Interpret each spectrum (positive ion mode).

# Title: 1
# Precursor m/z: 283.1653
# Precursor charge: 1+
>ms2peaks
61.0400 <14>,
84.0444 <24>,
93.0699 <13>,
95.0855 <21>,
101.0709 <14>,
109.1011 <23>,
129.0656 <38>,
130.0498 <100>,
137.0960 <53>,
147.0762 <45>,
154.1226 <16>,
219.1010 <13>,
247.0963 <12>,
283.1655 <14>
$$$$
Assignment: Ion formula C14H23N2O4+; adduct and structure open. Likely class: Carboxylic acids and derivatives. Estimated probability 0.99. RT 3.4 min.

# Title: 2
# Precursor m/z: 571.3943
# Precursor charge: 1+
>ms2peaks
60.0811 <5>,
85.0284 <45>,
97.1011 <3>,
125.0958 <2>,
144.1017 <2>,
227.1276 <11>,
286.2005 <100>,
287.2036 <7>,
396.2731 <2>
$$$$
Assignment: Ion formula C30H55N2O8+; adduct and structure open. Likely class: Fatty Acyls. Estimated probability 0.97. RT 3.4 min.

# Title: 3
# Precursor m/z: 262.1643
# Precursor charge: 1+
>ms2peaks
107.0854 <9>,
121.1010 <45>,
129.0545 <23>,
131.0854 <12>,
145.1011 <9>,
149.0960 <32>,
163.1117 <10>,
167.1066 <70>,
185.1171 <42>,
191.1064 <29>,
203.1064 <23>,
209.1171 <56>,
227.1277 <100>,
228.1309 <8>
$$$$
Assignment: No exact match. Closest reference: a known compound, CCCCCCC(C(=O)O)C(O)CC(=O)O ([M+NH4]+ 250.1649), shifted by +12.0000 (+C). That gives C12H20O5 ([M+NH4]+). The formula is firmer than the structure. RT 3.4 min.

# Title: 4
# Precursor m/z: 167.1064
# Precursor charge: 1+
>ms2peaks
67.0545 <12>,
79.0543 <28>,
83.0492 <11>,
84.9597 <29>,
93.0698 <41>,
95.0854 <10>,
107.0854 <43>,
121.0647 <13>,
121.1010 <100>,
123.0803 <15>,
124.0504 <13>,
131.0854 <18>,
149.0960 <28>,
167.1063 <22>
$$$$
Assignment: Ion formula C10H15O2+; adduct and structure open. Estimated probability 1.00. RT 3.4 min.

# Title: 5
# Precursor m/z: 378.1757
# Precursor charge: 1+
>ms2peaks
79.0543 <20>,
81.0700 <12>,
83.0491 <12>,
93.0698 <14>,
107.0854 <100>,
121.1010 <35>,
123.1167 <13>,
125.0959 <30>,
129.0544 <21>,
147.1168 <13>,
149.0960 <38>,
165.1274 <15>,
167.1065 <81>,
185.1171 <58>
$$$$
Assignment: Likely formula C16H24O9 ([M+NH4]+, ion C16H28NO9+). Estimated probability 0.96. RT 3.4 min.

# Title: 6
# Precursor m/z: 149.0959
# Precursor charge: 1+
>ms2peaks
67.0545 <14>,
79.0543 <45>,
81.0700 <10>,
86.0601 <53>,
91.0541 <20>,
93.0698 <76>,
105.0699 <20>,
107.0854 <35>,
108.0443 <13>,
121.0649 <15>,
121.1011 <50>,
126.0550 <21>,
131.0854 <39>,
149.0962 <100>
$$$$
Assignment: Peaks explained: 131.0854 C10H11+, 121.1011 C9H13+, 93.0698 C7H9+, 79.0543 C6H7+. Ion formula C10H13O+; adduct and structure open. Estimated probability 1.00. RT 3.4 min.

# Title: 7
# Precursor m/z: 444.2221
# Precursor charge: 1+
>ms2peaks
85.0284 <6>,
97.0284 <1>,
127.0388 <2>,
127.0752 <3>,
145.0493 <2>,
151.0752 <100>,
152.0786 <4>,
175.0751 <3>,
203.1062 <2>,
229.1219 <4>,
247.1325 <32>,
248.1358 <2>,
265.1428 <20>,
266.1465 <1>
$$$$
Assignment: Likely formula C21H30O9 ([M+NH4]+, ion C21H34NO9+). Estimated probability 0.99. RT 3.4 min.
Chance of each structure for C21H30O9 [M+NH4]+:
- gamma-CEHC Glc, Cc1c(OC2OC(CO)C(O)C(O)C2O)cc2c(c1C)OC(C)(CCC(=O)O)CC2 0.37
- not listed 0.63

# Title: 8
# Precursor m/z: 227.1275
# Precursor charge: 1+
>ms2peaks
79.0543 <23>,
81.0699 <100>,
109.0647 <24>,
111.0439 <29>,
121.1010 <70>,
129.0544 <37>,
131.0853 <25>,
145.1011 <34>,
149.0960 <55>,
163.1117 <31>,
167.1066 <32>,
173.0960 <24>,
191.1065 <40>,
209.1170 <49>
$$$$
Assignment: Ion formula C12H19O4+; adduct and structure open. Estimated probability 1.00. RT 3.4 min.

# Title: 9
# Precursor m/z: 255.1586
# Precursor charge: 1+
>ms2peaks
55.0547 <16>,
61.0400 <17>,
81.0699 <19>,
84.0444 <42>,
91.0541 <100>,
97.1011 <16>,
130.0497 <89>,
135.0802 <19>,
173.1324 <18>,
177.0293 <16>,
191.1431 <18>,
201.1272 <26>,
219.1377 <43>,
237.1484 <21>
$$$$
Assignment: Ion formula C14H23O4+; adduct and structure open. Estimated probability 0.99. RT 3.4 min.

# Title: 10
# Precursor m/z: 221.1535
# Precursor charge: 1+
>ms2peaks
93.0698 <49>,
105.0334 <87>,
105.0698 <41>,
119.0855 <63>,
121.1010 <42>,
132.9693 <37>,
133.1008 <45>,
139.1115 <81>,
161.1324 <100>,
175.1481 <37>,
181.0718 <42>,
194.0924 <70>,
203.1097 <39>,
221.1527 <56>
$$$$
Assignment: Main product ions: 161.1324 C12H17+, 139.1115 C9H15O+, 119.0855 C9H11+, 105.0334 C7H5O+. Ion formula C14H21O2+; adduct and structure open. Estimated probability 1.00. RT 3.4 min.

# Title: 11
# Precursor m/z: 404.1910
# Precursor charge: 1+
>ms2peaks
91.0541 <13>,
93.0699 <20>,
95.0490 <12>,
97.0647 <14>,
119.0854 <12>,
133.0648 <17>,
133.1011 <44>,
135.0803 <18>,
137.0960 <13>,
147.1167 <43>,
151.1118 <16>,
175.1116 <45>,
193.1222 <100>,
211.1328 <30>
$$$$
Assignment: Likely formula C18H26O9 ([M+NH4]+, ion C18H30NO9+). Estimated probability 0.98. RT 3.4 min.

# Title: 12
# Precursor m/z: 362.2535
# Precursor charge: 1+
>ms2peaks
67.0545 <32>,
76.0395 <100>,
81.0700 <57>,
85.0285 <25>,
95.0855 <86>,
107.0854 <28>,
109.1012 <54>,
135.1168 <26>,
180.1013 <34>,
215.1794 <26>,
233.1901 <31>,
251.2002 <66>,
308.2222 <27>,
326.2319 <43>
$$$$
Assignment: Assigned ions: 251.2002 C16H27O2+, 95.0855 C7H11+, 81.0700 C6H9+, 76.0395 C2H6NO2+. Likely formula C18H35NO6 ([M+H]+, ion C18H36NO6+). Likely class: Carboxylic acids and derivatives. Estimated probability 0.97. RT 3.4 min.
Chance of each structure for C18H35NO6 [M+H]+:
- O=C(O)CNC(=O)CCCCCCCC(O)C(O)CCCCCCO (in silico) 0.16
- not listed 0.84

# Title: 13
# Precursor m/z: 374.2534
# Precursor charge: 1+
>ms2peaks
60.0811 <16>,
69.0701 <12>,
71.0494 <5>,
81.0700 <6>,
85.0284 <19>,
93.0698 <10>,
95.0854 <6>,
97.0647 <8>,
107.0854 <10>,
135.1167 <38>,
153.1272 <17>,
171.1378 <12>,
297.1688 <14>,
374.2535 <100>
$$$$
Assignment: Fragments: 153.1272 C10H17O+, 135.1167 C10H15+, 85.0284 C4H5O2+, 60.0811 C3H10N+. [M+H]+ of CAR 12:1;O2, C19H35NO6 (rule-based lipid annotation). Only the carbons, unsaturation and extra oxygens of the chain are known. RT 3.4 min.

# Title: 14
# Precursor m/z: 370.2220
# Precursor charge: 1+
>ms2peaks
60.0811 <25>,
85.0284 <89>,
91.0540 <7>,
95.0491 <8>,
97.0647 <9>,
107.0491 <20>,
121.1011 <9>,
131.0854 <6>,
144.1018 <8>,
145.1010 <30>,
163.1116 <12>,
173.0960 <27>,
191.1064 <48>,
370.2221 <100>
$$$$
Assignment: acylcarnitine; CAR 12:3;O2; C19H31NO6; [M+H]+. RT 3.5 min.

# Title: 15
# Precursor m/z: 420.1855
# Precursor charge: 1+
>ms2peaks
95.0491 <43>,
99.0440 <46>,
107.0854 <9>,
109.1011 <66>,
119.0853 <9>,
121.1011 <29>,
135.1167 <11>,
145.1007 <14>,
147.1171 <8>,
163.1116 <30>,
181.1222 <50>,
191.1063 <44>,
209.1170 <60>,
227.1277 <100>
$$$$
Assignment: Likely formula C18H26O10 ([M+NH4]+, ion C18H30NO10+). Estimated probability 0.98. RT 3.5 min.

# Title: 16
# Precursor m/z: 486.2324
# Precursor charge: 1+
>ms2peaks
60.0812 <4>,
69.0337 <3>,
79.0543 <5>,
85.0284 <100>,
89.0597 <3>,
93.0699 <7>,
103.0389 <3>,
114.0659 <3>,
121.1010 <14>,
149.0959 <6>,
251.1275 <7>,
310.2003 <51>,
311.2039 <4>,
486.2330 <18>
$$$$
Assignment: Peaks explained: 310.2003 C17H28NO4+, 85.0284 C4H5O2+. Likely formula C23H35NO10 ([M+H]+, ion C23H36NO10+). Likely class: Fatty Acyls. Estimated probability 0.94. RT 3.5 min.

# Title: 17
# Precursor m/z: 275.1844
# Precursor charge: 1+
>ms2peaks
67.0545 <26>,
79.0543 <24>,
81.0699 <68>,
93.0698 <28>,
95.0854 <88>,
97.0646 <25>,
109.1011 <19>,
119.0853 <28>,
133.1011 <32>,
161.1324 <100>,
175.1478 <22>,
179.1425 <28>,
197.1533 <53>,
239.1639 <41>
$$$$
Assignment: Fragments: 197.1533 C12H21O2+, 161.1324 C12H17+, 95.0854 C7H11+, 81.0699 C6H9+. Likely formula C14H26O5 ([M+H]+, ion C14H27O5+). Estimated probability 0.98. RT 3.5 min.

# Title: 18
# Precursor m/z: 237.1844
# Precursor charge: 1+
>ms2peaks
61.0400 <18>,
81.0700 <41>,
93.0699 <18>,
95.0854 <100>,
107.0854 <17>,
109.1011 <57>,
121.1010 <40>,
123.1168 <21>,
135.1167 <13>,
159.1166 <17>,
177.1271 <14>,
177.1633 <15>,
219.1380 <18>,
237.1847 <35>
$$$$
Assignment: Fragments: 109.1011 C8H13+, 95.0854 C7H11+, 81.0700 C6H9+. Ion formula C15H25O2+; adduct and structure open. Estimated probability 1.00. RT 3.5 min.

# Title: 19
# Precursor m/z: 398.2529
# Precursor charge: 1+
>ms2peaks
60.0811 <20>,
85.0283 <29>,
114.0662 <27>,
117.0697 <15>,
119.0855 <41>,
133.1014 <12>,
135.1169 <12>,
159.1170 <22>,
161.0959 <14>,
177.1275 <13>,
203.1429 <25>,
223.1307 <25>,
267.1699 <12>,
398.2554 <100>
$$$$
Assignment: Lipid: CAR 14:3;O2 (C21H35NO6, [M+H]+). RT 3.5 min.

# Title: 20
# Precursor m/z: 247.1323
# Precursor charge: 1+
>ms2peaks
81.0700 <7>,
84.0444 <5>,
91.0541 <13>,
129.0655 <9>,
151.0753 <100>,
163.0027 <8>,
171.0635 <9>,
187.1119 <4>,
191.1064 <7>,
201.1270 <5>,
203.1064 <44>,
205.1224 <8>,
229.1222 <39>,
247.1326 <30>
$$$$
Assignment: Fragments: 229.1222 C15H17O2+, 203.1064 C13H15O2+, 151.0753 C9H11O2+, 91.0541 C7H7+. Ion formula C15H19O3+; adduct and structure open. Likely class: Benzopyrans. Estimated probability 1.00. RT 3.5 min.

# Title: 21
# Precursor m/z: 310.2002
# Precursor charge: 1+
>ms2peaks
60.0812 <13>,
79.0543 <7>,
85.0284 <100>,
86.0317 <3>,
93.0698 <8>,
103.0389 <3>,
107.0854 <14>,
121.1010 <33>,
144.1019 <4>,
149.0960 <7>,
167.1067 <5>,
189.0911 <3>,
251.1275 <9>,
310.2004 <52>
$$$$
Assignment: Lipid: CAR 10:3 (C17H27NO4, [M+H]+). Co-elutes with scan 16, which gives this ion as a fragment: possibly formed in the source. RT 3.5 min.

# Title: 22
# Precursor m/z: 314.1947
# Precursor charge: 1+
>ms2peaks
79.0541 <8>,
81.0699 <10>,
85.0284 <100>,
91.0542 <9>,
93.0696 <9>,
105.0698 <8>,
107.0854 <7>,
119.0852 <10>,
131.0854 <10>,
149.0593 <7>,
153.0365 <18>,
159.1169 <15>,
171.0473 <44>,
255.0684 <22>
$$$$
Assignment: acylcarnitine; CAR 9:2;O; C16H27NO5; [M+H]+. RT 3.5 min.

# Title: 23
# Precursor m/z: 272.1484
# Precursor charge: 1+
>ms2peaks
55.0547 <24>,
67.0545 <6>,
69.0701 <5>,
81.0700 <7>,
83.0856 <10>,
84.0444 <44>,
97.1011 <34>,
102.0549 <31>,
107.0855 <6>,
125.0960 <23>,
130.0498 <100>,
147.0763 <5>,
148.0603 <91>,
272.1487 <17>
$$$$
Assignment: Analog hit: 3-hydroxylauroyl glutamic acid | CCCCCCCCCC(O)CC(=O)NC(CCC(=O)O)C(=O)O | [M+H-H2O]+ | delta -56.0626 | -C4H8. That gives C13H22NO5+. The link is tentative. RT 3.5 min.

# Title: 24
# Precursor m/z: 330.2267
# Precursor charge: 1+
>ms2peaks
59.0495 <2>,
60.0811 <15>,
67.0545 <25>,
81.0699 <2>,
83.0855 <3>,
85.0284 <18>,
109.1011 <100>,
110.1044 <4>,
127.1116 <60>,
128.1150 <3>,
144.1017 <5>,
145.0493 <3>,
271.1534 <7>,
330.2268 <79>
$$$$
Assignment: Likely formula C17H31NO5 ([M+H]+, ion C17H32NO5+). Estimated probability 0.90. RT 3.6 min.

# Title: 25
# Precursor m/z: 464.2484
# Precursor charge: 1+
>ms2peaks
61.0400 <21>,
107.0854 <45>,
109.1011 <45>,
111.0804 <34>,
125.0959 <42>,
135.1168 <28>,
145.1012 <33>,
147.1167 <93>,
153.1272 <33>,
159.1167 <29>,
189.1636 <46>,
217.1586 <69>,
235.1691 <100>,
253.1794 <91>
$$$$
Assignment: Fragment formulas: 235.1691 C15H23O2+, 147.1167 C11H15+. Likely formula C21H34O10 ([M+NH4]+, ion C21H38NO10+). Estimated probability 0.97. RT 3.6 min.

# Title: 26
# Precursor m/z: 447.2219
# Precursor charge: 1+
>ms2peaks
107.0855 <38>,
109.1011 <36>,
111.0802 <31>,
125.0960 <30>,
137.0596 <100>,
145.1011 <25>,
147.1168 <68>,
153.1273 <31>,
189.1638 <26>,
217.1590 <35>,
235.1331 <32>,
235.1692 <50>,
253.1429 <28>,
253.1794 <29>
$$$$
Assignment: Likely formula C21H34O10 ([M+H]+, ion C21H35O10+). Estimated probability 0.78. RT 3.6 min.

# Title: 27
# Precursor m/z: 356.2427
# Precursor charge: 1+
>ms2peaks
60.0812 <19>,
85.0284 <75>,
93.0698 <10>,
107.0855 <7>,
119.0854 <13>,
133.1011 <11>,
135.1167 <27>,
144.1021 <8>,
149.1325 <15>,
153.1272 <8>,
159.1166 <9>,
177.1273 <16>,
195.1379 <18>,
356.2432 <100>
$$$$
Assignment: Assigned ions: 135.1167 C10H15+, 85.0284 C4H5O2+. Level 3: CAR 12:2;O | C19H33NO5 | [M+H]+. The places of the oxygens and of any double bond are not determined. RT 3.6 min.

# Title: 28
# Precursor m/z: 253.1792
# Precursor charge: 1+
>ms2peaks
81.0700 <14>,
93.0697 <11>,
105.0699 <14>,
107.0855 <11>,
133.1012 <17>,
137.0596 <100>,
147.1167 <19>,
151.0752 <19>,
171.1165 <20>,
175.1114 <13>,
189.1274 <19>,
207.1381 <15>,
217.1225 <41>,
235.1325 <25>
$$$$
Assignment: Ion formula C15H25O3+; adduct and structure open. Estimated probability 1.00. Possibly an in-source product of scan 25. RT 3.6 min.

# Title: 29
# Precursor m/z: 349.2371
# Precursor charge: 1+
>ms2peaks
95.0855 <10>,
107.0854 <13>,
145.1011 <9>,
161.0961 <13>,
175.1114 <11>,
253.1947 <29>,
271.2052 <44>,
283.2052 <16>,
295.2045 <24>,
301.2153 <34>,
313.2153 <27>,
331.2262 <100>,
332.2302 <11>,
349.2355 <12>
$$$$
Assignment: Ion formula C21H33O4+; adduct and structure open. Likely class: Steroids and steroid derivatives. Estimated probability 1.00. RT 3.6 min.

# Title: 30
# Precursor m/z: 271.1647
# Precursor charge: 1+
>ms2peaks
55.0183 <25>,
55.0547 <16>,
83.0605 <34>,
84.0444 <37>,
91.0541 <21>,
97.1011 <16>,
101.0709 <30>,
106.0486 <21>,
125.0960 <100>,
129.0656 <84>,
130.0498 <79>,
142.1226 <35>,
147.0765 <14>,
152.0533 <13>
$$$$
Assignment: Ion formula C13H23N2O4+; adduct and structure open. Likely class: Carboxylic acids and derivatives. Estimated probability 1.00. RT 3.6 min.

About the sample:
Source: Homo sapiens
Instrument: Q Exactive
Clinical group: type 1 diabetes, overweight
Material: urine
Method: C18 RP-UHPLC, positive mode, Q Exactive
Study: IIN - Seed Urine Data
